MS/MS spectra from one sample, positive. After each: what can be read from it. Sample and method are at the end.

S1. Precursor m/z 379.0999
- dominant: 335.1100 [C15H20NaO7+ (loss of CO2)]	379.0997 [precursor]
- intermediate: 208.9980	271.0435 [C9H12NaO8+ (loss of C7H8O)]	293.1002 [C13H18NaO6+ (loss of C3H2O3)]
- minor: 163.0752	164.0786	190.9861	317.0994 [C15H18NaO6+ (loss of CH2O3)]	351.0863
Annotation: Ion C16H20NaO9+, likely [M+Na]+ of C16H20O9; structure open. (p = 0.99). Retention time: 296 s.
Possible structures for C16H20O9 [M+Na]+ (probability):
O=C(O)CC(=O)OCC1OC(OCc2ccccc2)C(O)C(O)C1O: 35%
Cc1ccc(OC2OC(COC(=O)CC(=O)O)C(O)C(O)C2O)cc1 (in silico): 5%
other: 60%

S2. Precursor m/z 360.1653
- dominant: 85.0284 [C4H5O2+]	117.0699 [C9H9+]
- intermediate: 97.0285 [C5H5O2+]	127.0390 [C6H7O3+]	135.0805 [C9H11O+]	145.0495 [C6H9O4+]
- minor: 69.0336 [C4H5O+]	91.0391 [C3H7O3+]	91.0542 [C7H7+]	109.0286
Annotation: Ion C16H26NO8+, likely [M+NH4]+ of C16H22O8; structure open. (p = 1.00). Retention time: 297 s.

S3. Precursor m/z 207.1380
- dominant: 121.1013 [C9H13+ (loss of C4H6O2)]	149.0962 [C10H13O+ (loss of C3H6O)]	151.0754 [C9H11O2+ (loss of C4H8)]	171.1168 [C13H15+ (loss of 2 H2O)]	189.1274 [C13H17O+ (loss of H2O)]	207.1380 [precursor]
- intermediate: 105.0699 [C8H9+ (loss of C5H10O2)]	131.0858 [C10H11+ (loss of C3H8O2)]	147.0802 [C10H11O+ (loss of C3H8O)]	161.1324 [C12H17+ (loss of CH2O2)]
Annotation: Composition C13H19O2+; not identified further. (p = 1.00). Retention time: 297 s.

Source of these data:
Organism: Arabidopsis thaliana
MS platform: Q Exactive
Sample metadata: genotype: tt4-2 mutant expressing kava SPS2
Title: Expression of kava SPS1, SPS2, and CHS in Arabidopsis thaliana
